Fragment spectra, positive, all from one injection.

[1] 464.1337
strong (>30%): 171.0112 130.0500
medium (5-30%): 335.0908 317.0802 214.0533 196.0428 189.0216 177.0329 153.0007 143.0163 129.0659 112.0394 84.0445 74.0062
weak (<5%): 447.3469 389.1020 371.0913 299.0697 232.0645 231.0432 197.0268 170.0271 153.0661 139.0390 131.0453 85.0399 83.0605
Ion C17H26N3O10S+, likely [M+H]+ of C17H25N3O10S; structure open. Class: Carboxylic acids and derivatives. Observed at 260 s.
Assigned peaks: 74.0062 C2H4NS+; 84.0445 C4H6NO+; 112.0394 C5H6NO2+; 129.0659 C5H9N2O2+; 130.0500 C5H8NO3+; 143.0163 C6H7O2S+; 153.0007 C7H5O2S+; 171.0112 C7H7O3S+; 189.0216 C7H9O4S+; 196.0428 C9H10NO2S+; 197.0268 C9H9O3S+; 214.0533 C9H12NO3S+; 232.0645 C9H14NO4S+; 317.0802 C12H17N2O6S+; 335.0908 C12H19N2O7S+

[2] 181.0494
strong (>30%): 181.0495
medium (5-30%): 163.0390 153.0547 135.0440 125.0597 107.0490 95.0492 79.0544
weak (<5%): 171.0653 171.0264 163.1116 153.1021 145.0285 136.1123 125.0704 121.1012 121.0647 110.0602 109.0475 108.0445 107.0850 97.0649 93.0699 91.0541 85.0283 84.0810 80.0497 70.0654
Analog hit: 3,4-Dihydroxymandelic acid | O=C(O)C(O)c1ccc(O)c(O)c1 | [M+H-H2O]+ | delta +14.0157 | +CH2. That gives C9H9O4+. The formula is firmer than the structure. Observed at 363 s.
Assigned peaks: 79.0544 C6H7+; 93.0699 C7H9+; 95.0492 C6H7O+; 97.0649 C6H9O+; 107.0490 C7H7O+; 125.0597 C7H9O2+; 135.0440 C8H7O2+; 153.0547 C8H9O3+; 163.0390 C9H7O3+; 181.0495 precursor

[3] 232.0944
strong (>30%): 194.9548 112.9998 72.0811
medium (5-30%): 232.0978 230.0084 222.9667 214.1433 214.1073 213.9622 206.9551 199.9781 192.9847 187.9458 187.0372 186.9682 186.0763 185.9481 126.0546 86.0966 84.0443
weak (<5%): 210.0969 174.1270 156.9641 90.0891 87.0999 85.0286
Composition C11H15NNaO3+; not identified further. This ion alone may not settle the call. Observed at 379 s.
Assigned peaks: 72.0811 C4H10N+; 84.0443 C4H6NO+; 86.0966 C5H12N+; 126.0546 C6H8NO2+; 187.0372 C9H8NaO3+

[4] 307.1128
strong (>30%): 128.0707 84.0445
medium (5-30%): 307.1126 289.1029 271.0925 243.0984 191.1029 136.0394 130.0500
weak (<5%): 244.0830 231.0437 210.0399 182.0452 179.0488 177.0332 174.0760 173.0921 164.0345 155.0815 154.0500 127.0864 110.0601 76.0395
Ion C11H19N2O8+, likely [M+H]+ of C11H18N2O8; structure open. Class: Carboxylic acids and derivatives. Observed at 268 s.
Assigned peaks: 84.0445 C4H6NO+; 128.0707 C6H10NO2+; 130.0500 C5H8NO3+; 136.0394 C7H6NO2+; 154.0500 C7H8NO3+; 164.0345 C8H6NO3+; 182.0452 C8H8NO4+; 191.1029 C7H15N2O4+; 243.0984 C10H15N2O5+; 271.0925 C11H15N2O6+; 289.1029 C11H17N2O7+; 307.1126 precursor

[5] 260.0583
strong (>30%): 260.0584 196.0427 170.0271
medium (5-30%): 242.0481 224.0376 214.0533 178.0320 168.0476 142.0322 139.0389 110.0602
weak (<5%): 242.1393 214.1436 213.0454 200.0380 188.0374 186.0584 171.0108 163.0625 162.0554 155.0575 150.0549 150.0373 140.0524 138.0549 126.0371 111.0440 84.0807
Composition C10H14NO5S+; not identified further. Observed at 428 s.
Assigned peaks: 110.0602 C6H8NO+; 111.0440 C6H7O2+; 126.0371 C6H8NS+; 138.0549 C7H8NO2+; 139.0389 C7H7O3+; 140.0524 C7H10NS+; 142.0322 C6H8NOS+; 150.0373 C8H8NS+; 168.0476 C8H10NOS+; 170.0271 C7H8NO2S+; 171.0108 C7H7O3S+; 178.0320 C9H8NOS+; 186.0584 C8H12NO2S+; 196.0427 C9H10NO2S+; 214.0533 C9H12NO3S+; 224.0376 C10H10NO3S+; 242.0481 C10H12NO4S+; 260.0584 precursor

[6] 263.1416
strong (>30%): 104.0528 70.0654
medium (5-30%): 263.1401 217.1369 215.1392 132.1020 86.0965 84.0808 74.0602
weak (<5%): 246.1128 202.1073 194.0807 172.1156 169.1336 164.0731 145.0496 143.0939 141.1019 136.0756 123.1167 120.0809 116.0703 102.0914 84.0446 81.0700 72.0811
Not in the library, but it fragments like met-val (CSCCC(N)C(=O)NC(C(=O)O)C(C)C) offset by +14.0157 = +CH2. Formula C11H22N2O3S, [M+H]+. Reads as one more CH2 (methylated form or homolog). The link is tentative. Observed at 454 s.
Assigned peaks: 70.0654 C4H8N+; 72.0811 C4H10N+; 74.0602 C3H8NO+; 84.0446 C4H6NO+; 84.0808 C5H10N+; 86.0965 C5H12N+; 104.0528 C4H10NS+; 116.0703 C5H10NO2+; 120.0809 C8H10N+; 132.1020 C6H14NO2+; 136.0756 C8H10NO+; 141.1019 C7H13N2O+; 169.1336 C9H17N2O+; 172.1156 C9H18NS+; 215.1392 C10H19N2O3+; 217.1369 C10H21N2OS+; 263.1401 precursor

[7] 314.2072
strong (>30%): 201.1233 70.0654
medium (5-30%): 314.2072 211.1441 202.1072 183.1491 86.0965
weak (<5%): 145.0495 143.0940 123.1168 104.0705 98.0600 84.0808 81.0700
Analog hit: diprotin A | CCC(C)C(N)C(=O)N1CCCC1C(=O)NC(C(=O)O)C(C)CC | [M+H]+ | delta -28.0313 | -C2H4. That gives C15H27N3O4 ([M+H]+). Observed at 466 s.
Assigned peaks: 70.0654 C4H8N+; 86.0965 C5H12N+; 98.0600 C5H8NO+; 104.0705 C4H10NO2+; 183.1491 C10H19N2O+; 201.1233 C9H17N2O3+; 211.1441 C11H19N2O2+; 314.2072 precursor

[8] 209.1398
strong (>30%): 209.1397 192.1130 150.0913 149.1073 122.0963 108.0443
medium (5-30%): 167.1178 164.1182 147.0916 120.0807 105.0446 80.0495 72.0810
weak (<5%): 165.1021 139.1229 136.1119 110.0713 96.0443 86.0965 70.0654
Composition C10H17N4O+; not identified further. Observed at 466 s.
Assigned peaks: 72.0810 C4H10N+; 80.0495 C5H6N+; 86.0965 C5H12N+; 96.0443 C5H6NO+; 105.0446 C6H5N2+; 108.0443 C6H6NO+; 110.0713 C5H8N3+; 120.0807 C8H10N+; 122.0963 C8H12N+; 147.0916 C9H11N2+; 149.1073 C9H13N2+; 150.0913 C9H12NO+; 164.1182 C9H14N3+; 165.1021 C9H13N2O+; 167.1178 C9H15N2O+; 192.1130 C10H14N3O+; 209.1397 precursor

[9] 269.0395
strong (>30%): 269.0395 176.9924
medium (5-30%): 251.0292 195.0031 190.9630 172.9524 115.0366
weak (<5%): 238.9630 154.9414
Ion C6H15NaO8P+, likely [M+Na]+ of C6H15O8P; structure open. Observed at 313 s.
Chance of each structure for C6H15O8P [M+Na]+: 0.51 glycero-3-phospho-(1'-glycerol), O=P(O)(OCC(O)CO)OCC(O)CO; 0.07 bis(1,3-dihydroxypropan-2-yl) hydrogen phosphate, O=P(O)(OC(CO)CO)OC(CO)CO; 0.04 O=P(O)(OCC(O)CO)OC(CO)CO; 0.38 not listed
Assigned peaks: 115.0366 C3H8NaO3+; 176.9924 C3H7NaO5P+; 195.0031 C3H9NaO6P+; 251.0292 C6H13NaO7P+; 269.0395 precursor

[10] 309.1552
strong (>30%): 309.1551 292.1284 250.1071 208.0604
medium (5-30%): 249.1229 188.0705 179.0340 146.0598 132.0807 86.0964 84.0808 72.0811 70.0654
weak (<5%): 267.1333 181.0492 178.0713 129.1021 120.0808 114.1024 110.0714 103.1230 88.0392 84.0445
Formula C14H20N4O4 ([M+H]+), rings plus double bonds: 7. No structure assigned. Observed at 453 s.
Assigned peaks: 70.0654 C4H8N+; 72.0811 C4H10N+; 84.0445 C4H6NO+; 84.0808 C5H10N+; 86.0964 C5H12N+; 88.0392 C3H6NO2+; 103.1230 C5H15N2+; 110.0714 C5H8N3+; 129.1021 C6H13N2O+; 132.0807 C9H10N+; 146.0598 C9H8NO+; 179.0340 C9H7O4+; 181.0492 C9H9O4+; 188.0705 C11H10NO2+; 208.0604 C10H10NO4+; 249.1229 C13H17N2O3+; 250.1071 C13H16NO4+; 292.1284 C14H18N3O4+; 309.1551 precursor

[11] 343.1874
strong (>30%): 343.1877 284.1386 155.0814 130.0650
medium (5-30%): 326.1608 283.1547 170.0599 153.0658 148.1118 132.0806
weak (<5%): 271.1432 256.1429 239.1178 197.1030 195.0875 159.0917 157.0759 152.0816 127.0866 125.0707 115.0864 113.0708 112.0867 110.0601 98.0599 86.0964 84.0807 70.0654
Ion C17H23N6O2+, likely [M+H]+ of C17H22N6O2; structure open. Class: Indoles and derivatives. Observed at 448 s.
Chance of each structure for C17H22N6O2 [M+H]+: 0.48 NC(N)=NCCCC1NC(=O)C(Cc2c[nH]c3ccccc23)NC1=O; 0.52 not listed
Assigned peaks: 70.0654 C4H8N+; 98.0599 C5H8NO+; 112.0867 C5H10N3+; 113.0708 C5H9N2O+; 115.0864 C5H11N2O+; 125.0707 C6H9N2O+; 127.0866 C6H11N2O+; 130.0650 C9H8N+; 132.0806 C9H10N+; 148.1118 C10H14N+; 152.0816 C7H10N3O+; 153.0658 C7H9N2O2+; 155.0814 C7H11N2O2+; 157.0759 C10H9N2+; 159.0917 C10H11N2+; 170.0599 C11H8NO+; 197.1030 C8H13N4O2+; 239.1178 C15H15N2O+; 283.1547 C16H19N4O+; 284.1386 C16H18N3O2+; 326.1608 C17H20N5O2+; 343.1877 precursor

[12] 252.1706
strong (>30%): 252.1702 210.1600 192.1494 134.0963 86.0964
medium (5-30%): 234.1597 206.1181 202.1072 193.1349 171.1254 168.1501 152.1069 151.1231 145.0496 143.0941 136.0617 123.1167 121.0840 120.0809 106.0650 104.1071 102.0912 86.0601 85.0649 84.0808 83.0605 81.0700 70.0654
Formula C13H21N3O2 ([M+H]+), rings plus double bonds: 5. No structure assigned. Observed at 461 s.
Assigned peaks: 70.0654 C4H8N+; 81.0700 C6H9+; 83.0605 C4H7N2+; 84.0808 C5H10N+; 85.0649 C5H9O+; 86.0601 C4H8NO+; 86.0964 C5H12N+; 102.0912 C5H12NO+; 104.1071 C5H14NO+; 106.0650 C7H8N+; 120.0809 C8H10N+; 123.1167 C9H15+; 134.0963 C9H12N+; 151.1231 C9H15N2+; 152.1069 C9H14NO+; 168.1501 C9H18N3+; 192.1494 C11H18N3+; 206.1181 C12H16NO2+; 210.1600 C11H20N3O+; 234.1597 C13H20N3O+; 252.1702 precursor

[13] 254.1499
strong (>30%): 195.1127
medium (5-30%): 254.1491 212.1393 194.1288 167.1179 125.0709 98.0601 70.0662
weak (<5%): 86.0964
Ion C12H20N3O3+, likely [M+H]+ of C12H19N3O3; structure open. Class: Carboxylic acids and derivatives. Observed at 463 s.
Chance of each structure for C12H19N3O3 [M+H]+: 0.22 CC(=O)NCCCC1NC(=O)C2CCCN2C1=O (in silico); 0.78 not listed
Assigned peaks: 98.0601 C5H8NO+; 125.0709 C6H9N2O+; 167.1179 C9H15N2O+; 194.1288 C10H16N3O+; 195.1127 C10H15N2O2+; 212.1393 C10H18N3O2+; 254.1491 precursor

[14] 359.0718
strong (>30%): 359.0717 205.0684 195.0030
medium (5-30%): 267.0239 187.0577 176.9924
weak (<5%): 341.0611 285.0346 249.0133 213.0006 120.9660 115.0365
Ion C9H21NaO11P+, likely [M+Na]+ of C9H21O11P; structure open. Observed at 276 s.
Chance of each structure for C9H21O11P [M+Na]+: 0.19 O=P(O)(OCC(O)CO)OCC(O)C(O)C(O)C(O)CO (in silico); 0.81 not listed
Assigned peaks: 115.0365 C3H8NaO3+; 176.9924 C3H7NaO5P+; 187.0577 C6H12NaO5+; 195.0030 C3H9NaO6P+; 205.0684 C6H14NaO6+; 267.0239 C6H13NaO8P+; 285.0346 C6H15NaO9P+; 341.0611 C9H19NaO10P+; 359.0717 precursor

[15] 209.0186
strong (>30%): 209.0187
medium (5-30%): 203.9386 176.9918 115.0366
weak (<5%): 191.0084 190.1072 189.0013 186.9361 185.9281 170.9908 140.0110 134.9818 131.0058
Ion C4H11NaO6P+, likely [M+Na]+ of C4H11O6P; structure open. Observed at 375 s.
Chance of each structure for C4H11O6P [M+Na]+: 0.33 2,3-dihydroxypropyl methyl hydrogen phosphate, COP(=O)(O)OCC(O)CO; 0.14 1,3-dihydroxypropan-2-yl methyl hydrogen phosphate, COP(=O)(O)OC(CO)CO; 0.53 not listed
Assigned peaks: 115.0366 C3H8NaO3+; 134.9818 CH5NaO4P+; 176.9918 C3H7NaO5P+; 191.0084 C4H9NaO5P+; 209.0187 precursor

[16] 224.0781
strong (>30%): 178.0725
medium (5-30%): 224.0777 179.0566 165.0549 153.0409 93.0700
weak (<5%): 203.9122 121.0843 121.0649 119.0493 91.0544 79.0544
Ion C8H10N5O3+, likely [M+H]+ of C8H9N5O3; structure open. Observed at 333 s.
Chance of each structure for C8H9N5O3 [M+H]+: 0.49 2-[(6-oxo-1,7-dihydropurin-2-yl)amino]propanoic acid, CC(Nc1nc2nc[nH]c2c(=O)[nH]1)C(=O)O; 0.08 N2-Carboxyethyl-guanine, O=C(O)CCNc1nc2nc[nH]c2c(=O)[nH]1; 0.43 not listed
Assigned peaks: 153.0409 C5H5N4O2+; 178.0725 C7H8N5O+; 179.0566 C7H7N4O2+; 224.0777 precursor

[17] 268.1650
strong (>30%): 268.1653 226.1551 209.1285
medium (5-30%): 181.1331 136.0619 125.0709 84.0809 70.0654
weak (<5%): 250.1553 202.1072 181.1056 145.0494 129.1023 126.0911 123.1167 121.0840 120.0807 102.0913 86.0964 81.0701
Ion C13H22N3O3+, likely [M+H]+ of C13H21N3O3; structure open. Class: Carboxylic acids and derivatives. Observed at 471 s.
Chance of each structure for C13H21N3O3 [M+H]+: 0.21 CC(=O)NCCCCC1NC(=O)C2CCCN2C1=O (in silico); 0.79 not listed
Assigned peaks: 70.0654 C4H8N+; 84.0809 C5H10N+; 120.0807 C8H10N+; 123.1167 C9H15+; 125.0709 C6H9N2O+; 126.0911 C7H12NO+; 181.1331 C10H17N2O+; 209.1285 C11H17N2O2+; 226.1551 C11H20N3O2+; 268.1653 precursor

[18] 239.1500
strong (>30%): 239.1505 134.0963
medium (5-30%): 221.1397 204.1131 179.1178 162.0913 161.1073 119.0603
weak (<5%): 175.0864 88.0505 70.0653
Composition C11H19N4O2+; not identified further. Observed at 449 s.
Assigned peaks: 119.0603 C7H7N2+; 134.0963 C9H12N+; 161.1073 C10H13N2+; 162.0913 C10H12NO+; 179.1178 C10H15N2O+; 204.1131 C11H14N3O+; 239.1505 precursor

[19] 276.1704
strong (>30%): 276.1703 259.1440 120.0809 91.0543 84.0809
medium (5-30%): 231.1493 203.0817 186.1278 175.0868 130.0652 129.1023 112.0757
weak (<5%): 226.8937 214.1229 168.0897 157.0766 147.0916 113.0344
Ion C15H22N3O2+, likely [M+H]+ of C15H21N3O2; structure open. Class: Carboxylic acids and derivatives. Observed at 324 s.
Chance of each structure for C15H21N3O2 [M+H]+: 0.17 3-(4-aminobutyl)-6-benzylpiperazine-2,5-dione, NCCCCC1NC(=O)C(Cc2ccccc2)NC1=O; 0.05 CC(C)(N)CC1NC(=O)C(Cc2ccccc2)NC1=O (in silico); 0.78 not listed
Assigned peaks: 84.0809 C5H10N+; 91.0543 C7H7+; 112.0757 C6H10NO+; 120.0809 C8H10N+; 129.1023 C6H13N2O+; 130.0652 C9H8N+; 175.0868 C10H11N2O+; 186.1278 C13H16N+; 203.0817 C11H11N2O2+; 231.1493 C14H19N2O+; 259.1440 C15H19N2O2+; 276.1703 precursor

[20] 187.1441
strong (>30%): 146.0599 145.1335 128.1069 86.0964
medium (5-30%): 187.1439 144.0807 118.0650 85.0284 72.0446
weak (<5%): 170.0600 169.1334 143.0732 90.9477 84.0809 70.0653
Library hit: N-(5-acetamidopentyl)acetamide; C9H18N2O2; [M+H]+; CC(=O)NCCCCCNC(C)=O. Class: Carboxylic acids and derivatives. Observed at 458 s.
Assigned peaks: 70.0653 C4H8N+; 72.0446 C3H6NO+; 84.0809 C5H10N+; 86.0964 C5H12N+; 128.1069 C7H14NO+ from *CCCCCNC(C)=O; 145.1335 C7H17N2O+; 169.1334 C9H17N2O+; 187.1439 precursor

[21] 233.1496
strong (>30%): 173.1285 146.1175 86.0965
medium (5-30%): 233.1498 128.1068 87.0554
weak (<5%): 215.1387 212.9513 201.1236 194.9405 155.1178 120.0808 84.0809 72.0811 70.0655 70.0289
Level 3: related to the [M+H]+ ion of Serylleucine, CC(C)CC(NC(=O)C(N)CO)C(=O)O, with +CH2 (+14.0157 Da). Formula C10H20N2O4, [M+H]+. Likely change: one more CH2 (methylated form or homolog). The formula is firmer than the structure. Observed at 456 s.
Assigned peaks: 86.0965 C5H12N+; 87.0554 C3H7N2O+; 146.1175 C7H16NO2+; 155.1178 C8H15N2O+; 173.1285 C8H17N2O2+; 201.1236 C9H17N2O3+; 215.1387 C10H19N2O3+; 233.1498 precursor

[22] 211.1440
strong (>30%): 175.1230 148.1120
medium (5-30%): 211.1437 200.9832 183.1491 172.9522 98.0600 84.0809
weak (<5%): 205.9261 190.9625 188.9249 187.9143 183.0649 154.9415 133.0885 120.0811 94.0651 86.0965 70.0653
Composition C11H19N2O2+; not identified further. Observed at 434 s.
Assigned peaks: 84.0809 C5H10N+; 98.0600 C5H8NO+; 148.1120 C10H14N+; 175.1230 C11H15N2+; 183.1491 C10H19N2O+; 211.1437 precursor

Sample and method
Organism or sample type: Ampelomyces
Mass spectrometer: Q Exactive
Material: fungal Mycelia
Method: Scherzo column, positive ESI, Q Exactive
Extract: methanol-water (1:1)
Study: Tomato Endophyte Positive Mode
Accession: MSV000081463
